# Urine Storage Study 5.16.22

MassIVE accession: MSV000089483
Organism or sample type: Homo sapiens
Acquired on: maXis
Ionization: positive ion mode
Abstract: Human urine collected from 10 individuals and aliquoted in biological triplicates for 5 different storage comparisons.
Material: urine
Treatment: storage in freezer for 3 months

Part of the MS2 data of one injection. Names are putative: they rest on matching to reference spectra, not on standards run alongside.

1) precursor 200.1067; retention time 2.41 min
77.0372   9
79.0194   2
79.0535   13 (C6H7+)
93.0692   2
95.0491   7 (C6H7O+)
96.0449   3
103.0536   20 (C8H7+ (loss of C5H7NO))
105.0446   9
105.0695   100 (C8H9+ (loss of C5H5NO))
106.0732   9
109.0465   2
125.0090   5
125.0212   7
200.1065   4 (precursor)
Interpretation: Composition C13H14NO+; not identified further. Estimated probability 0.99.

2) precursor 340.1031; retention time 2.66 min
85.0282   7 (C4H5O2+)
95.0137   5
113.0201   4
119.0490   4 (C8H7O+)
136.0747   8 (C8H10NO+)
141.0183   11 (C6H5O4+)
146.0592   5 (C9H8NO+)
147.0432   10 (C9H7O2+)
148.0753   8 (C9H10NO+)
149.0486   4
160.0755   6 (C10H10NO+)
164.0704   100 (C9H10NO2+)
165.0740   12
166.0854   5 (C9H12NO2+)
Interpretation: Likely formula C15H17NO8 ([M+H]+, ion C15H18NO8+). Likely class: Organooxygen compounds. Estimated probability 0.96.

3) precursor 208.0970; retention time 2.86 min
91.0527   21
103.0544   21 (C8H7+)
105.0457   6
105.0707   17
107.0491   8 (C7H7O+)
115.0543   7 (C9H7+ (loss of C2H7NO3))
120.0806   100 (C8H10N+ (loss of C3H4O3))
121.0839   11
130.0648   5 (C9H8N+ (loss of C2H6O3))
135.0437   37 (C8H7O2+ (loss of C3H7NO))
139.0021   10
146.0578   5
147.0714   5
164.0703   6 (C9H10NO2+ (loss of C2H4O))
Interpretation: Likely formula C11H13NO3 ([M+H]+, ion C11H14NO3+). Estimated probability 0.96.
Possible structures for C11H13NO3 [M+H]+ (probability): N-acetylphenylalanine, CC(=O)NC(Cc1ccccc1)C(=O)O (25%); none of these (75%)

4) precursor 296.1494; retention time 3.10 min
79.0542   8 (C6H7+)
85.0285   98 (C4H5O2+)
86.0311   3
107.0490   9 (C7H7O+)
129.0772   4
135.0437   100 (C8H7O2+)
136.0467   5
137.0579   3
144.1028   8
145.1004   3
153.0551   16 (C8H9O3+)
168.0458   3
179.0802   3
237.0751   28 (C12H13O5+ (loss of C3H9N))
Interpretation: Composition C15H22NO5+; not identified further. Estimated probability 0.99.

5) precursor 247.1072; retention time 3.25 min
91.0542   3
107.0867   3
115.0542   27 (C9H7+)
116.0571   2
130.0650   22 (C9H8N+)
131.0671   3
135.1174   2
142.0647   22 (C10H8N+)
143.0692   2
149.0949   2
153.0712   1
163.1113   2
170.0596   100 (C11H8NO+ (loss of C2H7NO2))
171.0623   13
Interpretation: Composition C13H15N2O3+; not identified further. Estimated probability 0.98.

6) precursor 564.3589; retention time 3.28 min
87.0436   6 (C4H7O2+)
89.0598   58 (C4H9O2+)
131.0713   4
133.0856   100 (C6H13O3+)
134.0891   9
170.0587   7
177.1121   31 (C8H17O4+)
221.1368   8 (C10H21O5+)
265.1581   4 (C19H21O+)
293.1398   6
309.1345   9
323.1580   6
547.3309   13 (C24H51O13+ (loss of NH3))
564.3513   4 (precursor)
Interpretation: Formula C24H50O13, ion [M+NH4]+. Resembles dodecaethylene glycol (OCCOCCOCCOCCOCCOCCOCCOCCOCCOCCOCCOCCO) but not peak for peak; possibly an isomer. Class: Organooxygen compounds.

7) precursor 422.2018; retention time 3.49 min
141.0188   11 (C6H5O4+)
141.1265   14 (C9H17O+)
147.1165   44 (C11H15+)
149.1318   63 (C11H17+)
165.1267   79 (C11H17O+)
167.1427   14 (C11H19O+)
180.1023   10 (C10H14NO2+)
193.1217   100 (C12H17O2+)
194.1253   13
195.1367   21 (C12H19O2+)
211.1333   33 (C12H19O3+)
229.1433   77 (C12H21O4+)
230.1463   11
245.1279   23
Interpretation: Likely formula C18H28O10 ([M+NH4]+, ion C18H32NO10+). Estimated probability 0.92.

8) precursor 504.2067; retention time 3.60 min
137.0597   6 (C8H9O2+)
141.0186   6 (C6H5O4+)
151.0743   30 (C9H11O2+)
152.0739   4
153.0531   7
154.0631   4
169.0843   4
197.0809   100 (C10H13O4+)
198.0839   12
247.1344   6
261.1092   6
293.1400   8
294.1391   4
330.1394   3
Interpretation: Likely formula C22H30O12 ([M+NH4]+, ion C22H34NO12+). Estimated probability 0.92.

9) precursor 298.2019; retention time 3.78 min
85.0285   100 (C4H5O2+)
109.1011   16 (C8H13+)
133.1013   6 (C10H13+)
137.0951   9 (C9H13O+)
144.1019   7 (C7H14NO2+)
145.1009   5 (C11H13+)
147.0806   5 (C10H11O+)
155.0844   5 (C12H11+)
157.0494   13 (C7H9O4+)
157.1004   6 (C12H13+)
161.0939   6
239.0929   5
239.1248   9
298.1976   6 (precursor)
Interpretation: Composition C16H28NO4+; not identified further. Likely class: Fatty Acyls. Estimated probability 1.00.

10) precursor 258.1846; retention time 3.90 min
121.0646   11 (C8H9O+)
147.0795   48 (C10H11O+)
148.0835   6
159.0798   21 (C11H11O+ (loss of C6H13N))
171.0800   40 (C12H11O+ (loss of C5H13N))
172.0834   7
173.0977   14
198.1041   9
213.1274   100 (C15H17O+ (loss of C2H7N))
214.1302   16
215.1431   82 (C15H19O+ (loss of C2H5N))
216.1454   11
229.1580   5 (C16H21O+ (loss of CH3N))
258.1854   86 (precursor)
Interpretation: Composition C17H24NO+; not identified further. Likely class: Morphinans. Estimated probability 1.00.

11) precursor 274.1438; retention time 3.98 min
115.0534   17 (C9H7+)
123.0439   21 (C7H7O2+)
125.0711   13
133.0641   19 (C9H9O+)
147.0433   26 (C9H7O2+)
147.0815   19
161.0619   23
171.0444   18 (C11H7O2+)
173.1305   14
189.0542   100 (C11H9O3+ (loss of C5H11N))
213.1279   20 (C15H17O+ (loss of CH3NO2))
215.1423   35 (C15H19O+ (loss of CHNO2))
272.2010   52
274.1428   16 (precursor)
Interpretation: Composition C16H20NO3+; not identified further. Estimated probability 1.00.

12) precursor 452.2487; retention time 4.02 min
95.0851   14 (C7H11+)
113.0958   26 (C7H13O+)
121.1008   19 (C9H13+)
135.0808   13 (C9H11O+)
139.1111   56 (C9H15O+)
141.0174   26 (C6H5O4+)
149.0957   12 (C10H13O+)
163.1470   20 (C12H19+)
187.1480   19 (C14H19+)
195.1749   13 (C13H23O+)
205.1581   44 (C14H21O+)
223.1692   100 (C14H23O2+)
224.1719   13
241.1799   12 (C14H25O3+)
Interpretation: Likely formula C20H34O10 ([M+NH4]+, ion C20H38NO10+). Estimated probability 0.96.
